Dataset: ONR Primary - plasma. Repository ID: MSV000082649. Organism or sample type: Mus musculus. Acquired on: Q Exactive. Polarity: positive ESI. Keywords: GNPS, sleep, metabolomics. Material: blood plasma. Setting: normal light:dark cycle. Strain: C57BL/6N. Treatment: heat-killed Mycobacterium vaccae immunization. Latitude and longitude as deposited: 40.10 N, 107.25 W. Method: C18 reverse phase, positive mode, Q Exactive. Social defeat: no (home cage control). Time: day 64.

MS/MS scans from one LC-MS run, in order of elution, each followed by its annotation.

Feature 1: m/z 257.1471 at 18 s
strong (>30%): 104.1070 [C5H14NO+] 140.0682 [C5H11NNaO2+]
medium (5-30%): 80.9480 86.0965 [C5H12N+] 124.9998 184.0734 257.1471 [C10H22N2NaO4+ (precursor)]
weak (<5%): 60.0812 74.0968 [C4H12N+] 82.9450 141.0716
Annotation: The ion is C10H22N2NaO4+. Class: Carboxylic acids and derivatives.

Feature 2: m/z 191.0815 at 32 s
strong (>30%): 173.0710 [C10H9N2O+ (H2O lost)] 191.0815 [C10H11N2O2+ (precursor)]
medium (5-30%): 145.0758 [C9H9N2+ (CH2O2 lost)] 146.0599 [C9H8NO+ (CH3NO lost)] 162.0551 [C9H8NO2+ (CH3N lost)] 174.0553 [C10H8NO2+ (NH3 lost)]
weak (<5%): 58.0656 87.0440 102.0551 [C4H8NO2+ (C6H3N lost)] 103.0583 116.0705 174.0741
Annotation: The ion is C10H11N2O2+.

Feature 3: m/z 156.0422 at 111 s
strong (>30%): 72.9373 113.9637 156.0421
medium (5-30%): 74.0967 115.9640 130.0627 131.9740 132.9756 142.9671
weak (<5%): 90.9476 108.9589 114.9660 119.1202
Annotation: Not annotated.

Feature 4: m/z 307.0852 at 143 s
strong (>30%): 124.0868 [C6H10N3+] 204.0436 [C6H10N3O3S+] 307.0853 [C13H15N4O3S+ (precursor)]
medium (5-30%): 136.0402 [C7H6NO2+] 184.0059 [C7H6NO3S+] 241.1076 [C13H13N4O+ (H2O2S lost)]
Annotation: C13H15N4O3S+; most likely C13H14N4O3S as [M+H]+. No structure assigned. Class: Benzene and substituted derivatives.
Possible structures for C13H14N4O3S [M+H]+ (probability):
- Cc1cc(C)nc(NS(=O)(=O)c2ccc(NC=O)cc2)n1, p=0.45
- formylsulfamethin, Cc1cc(NS(=O)(=O)c2ccc(NC=O)cc2)nc(C)n1, p=0.11
- C=Nc1ccc(S(=O)(=O)Nc2nc(C)cc(C)n2)cc1O (in silico), p=0.03
- not listed, p=0.41

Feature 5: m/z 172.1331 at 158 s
strong (>30%): 56.0500 109.1011 [C8H13+ (CH5NO2 lost)] 154.1226 [C9H16NO+ (H2O lost)]
medium (5-30%): 67.0546 [C5H7+] 69.0703 72.0446 89.0708 91.0542 [C7H7+ (C2H11NO2 lost)] 93.0700 [C7H9+ (C2H9NO2 lost)] 95.0853 [C7H11+ (C2H7NO2 lost)] 119.0854 [C9H11+ (2 H2O + NH3 lost)] 136.1122 [C9H14N+ (2 H2O lost)] 137.0962 [C9H13O+ (H2O + NH3 lost)] 148.9769 149.9400 172.1329 [C9H18NO2+ (precursor)]
weak (<5%): 83.0858 84.0444 90.9028 110.0962 [C7H12N+ (C2H6O2 lost)] 125.9609 130.9662 131.9300 146.0412 155.1257
Annotation: [M+H]+ of C9H17NO2. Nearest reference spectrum gabapentin, NCC1(CC(=O)O)CCCCC1; the fit is partial, so an isomer is as likely. Class: Organic acids and derivatives > Carboxylic acids and derivatives.

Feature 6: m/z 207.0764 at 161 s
strong (>30%): 163.0866 [C9H11N2O+ (CO2 lost)] 189.0659 [C10H9N2O2+ (H2O lost)]
medium (5-30%): 161.0711 [C9H9N2O+ (CH2O2 lost)] 164.0894 184.9699
weak (<5%): 67.0228 72.9700
Annotation: C10H11N2O3+; most likely C10H10N2O3 as [M+H]+. No structure assigned.

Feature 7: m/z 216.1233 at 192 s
strong (>30%): 170.1175 [C9H16NO2+ (CH2O2 lost)] 216.1230 [C10H18NO4+ (precursor)]
medium (5-30%): 80.9477 84.0812 [C5H10N+] 114.0549 [C5H8NO2+] 128.1069 [C7H14NO+ (C3H4O3 lost)] 157.0269 170.0796
weak (<5%): 54.9229 69.0986 72.9653 83.8764 87.9867
Annotation: C10H18NO4+; most likely C10H17NO4 as [M+H]+. No structure assigned. Class: Carboxylic acids and derivatives.

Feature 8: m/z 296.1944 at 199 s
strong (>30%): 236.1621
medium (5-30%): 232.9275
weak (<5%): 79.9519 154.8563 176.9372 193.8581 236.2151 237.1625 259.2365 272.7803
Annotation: Unknown.

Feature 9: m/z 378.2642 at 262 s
strong (>30%): 360.2527 [C22H34NO3+ (H2O lost)] 378.2636 [C22H36NO4+ (precursor)]
medium (5-30%): 156.9352 335.7509 358.1990
Annotation: The ion is C22H36NO4+.
Possible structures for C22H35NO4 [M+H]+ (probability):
- CCN1CC2(C)CCC(O)C34C1C(CC23)C12CCC(CC14)C(O)(CO)C2O, p=0.11
- CCN1CC2(C)C(O)CCC34C1C(CC23)C12CCC(CC41)C(O)(CO)C2O, p=0.03
- not listed, p=0.86

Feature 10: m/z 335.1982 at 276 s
strong (>30%): 105.0698 [C8H9+] 335.1971 [C19H23N6+ (precursor)]
medium (5-30%): 243.1349 [C12H15N6+ (C7H8 lost)]
weak (<5%): 106.0730 199.0680
Annotation: C19H23N6+; most likely C19H22N6 as [M+H]+. No structure assigned.
Possible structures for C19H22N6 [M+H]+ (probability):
- 2-N,4-N-bis(2-phenylethyl)-1,3,5-triazine-2,4,6-triamine, Nc1nc(NCCc2ccccc2)nc(NCCc2ccccc2)n1, p=0.05
- Cc1ccccc1CNc1nc(N)nc(NCc2ccccc2C)n1 (in silico), p=0.05
- Cc1ccc(CNc2nc(N)nc(NCc3ccc(C)cc3)n2)cc1 (in silico), p=0.03
- not listed, p=0.87

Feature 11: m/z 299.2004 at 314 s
strong (>30%): 145.1011 [C11H13+] 299.1997 [C20H27O2+ (precursor)]
weak (<5%): 97.1008 [C7H13+] 147.1169 [C11H15+] 171.1170 [C13H15+] 176.9106 253.1940
Annotation: The ion is C20H27O2+.

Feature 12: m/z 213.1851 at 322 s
strong (>30%): 81.0700 [C6H9+] 95.0855 [C7H11+] 107.0855 [C8H11+] 149.9405 213.1847 [C13H25O2+ (precursor)]
medium (5-30%): 55.0547 [C4H7+] 67.0545 [C5H7+] 69.0702 [C5H9+] 71.0494 [C4H7O+] 79.0544 [C6H7+] 83.0855 [C6H11+] 93.0698 [C7H9+] 97.1013 [C7H13+] 109.1012 [C8H13+] 121.1009 131.9299 135.1165 [C10H15+ (C3H10O2 lost)] 177.1637 [C13H21+ (2 H2O lost)]
weak (<5%): 57.0339 [C3H5O+] 85.0650 [C5H9O+] 90.9030 96.0889 99.0806 [C6H11O+] 113.0958 [C7H13O+] 137.1323 [C10H17+ (C3H8O2 lost)] 148.9687 151.1479 159.0817
Annotation: C13H25O2+; most likely C13H24O2 as [M+H]+. No structure assigned.

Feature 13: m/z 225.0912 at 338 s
strong (>30%): 105.0334 [C7H5O+] 165.0698 [C13H9+ (C2H4O2 lost)] 197.0959 [C14H13O+ (CO lost)]
medium (5-30%): 225.0906 [C15H13O2+ (precursor)]
Annotation: The ion is C15H13O2+.
Possible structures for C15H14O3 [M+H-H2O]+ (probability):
- methyl 2-hydroxy-2,2-diphenylacetate, COC(=O)C(O)(c1ccccc1)c1ccccc1, p=0.49
- not listed, p=0.51

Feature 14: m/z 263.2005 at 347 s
strong (>30%): 67.0546 [C5H7+] 79.0544 [C6H7+] 81.0700 [C6H9+] 93.0700 [C7H9+] 105.0700 [C8H9+] 119.0854 [C9H11+] 133.1012 [C10H13+] 135.1168 [C10H15+] 263.2004 [C17H27O2+ (precursor)]
medium (5-30%): 55.0547 [C4H7+] 69.0703 [C5H9+] 91.0541 [C7H7+] 95.0856 [C7H11+] 107.0854 [C8H11+] 109.1010 [C8H13+] 121.1009 [C9H13+] 131.0857 [C10H11+] 147.0804 [C10H11O+] 147.1166 [C11H15+] 149.1320 [C11H17+] 155.0729 157.1013 161.0962 [C11H13O+] 161.1327 [C12H17+] 175.1108 [C12H15O+ (C5H12O lost)] 193.1223 [C12H17O2+ (C5H10 lost)] 203.1798 [C15H23+ (C2H4O2 lost)] 245.1896 [C17H25O+ (H2O lost)]
Annotation: The ion is C17H27O2+.

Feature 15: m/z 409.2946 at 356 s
strong (>30%): 69.0338 [C4H5O+]
medium (5-30%): 83.0491 [C5H7O+] 83.0854 [C6H11+] 85.0282 [C4H5O2+] 111.0438 [C6H7O2+] 129.0542 [C6H9O3+] 263.2414 270.3195
Annotation: Formula only (level 4): C24H40O5, [M+H]+.

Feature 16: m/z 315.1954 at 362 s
strong (>30%): 187.1116 [C13H15O+] 315.1953 [C20H27O3+ (precursor)]
medium (5-30%): 188.1153 213.1268 [C15H17O+]
weak (<5%): 145.0648 [C10H9O+] 147.0807 [C10H11O+] 199.1118 [C14H15O+] 227.1441 269.1894 [C19H25O+ (CH2O2 lost)] 294.2187
Annotation: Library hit: 1,4a-dimethyl-9-oxo-7-propan-2-yl-3,4,10,10a-tetrahydro-2H-phenanthrene-1-carboxylic acid; C20H26O3; [M+H]+; C1C(=O)c2cc(C(C)C)ccc2C2(C)CCCC(C)(C(=O)O)C12. A positional isomer or stereoisomer could give the same spectrum. Class: Lipids and lipid-like molecules / Prenol lipids.
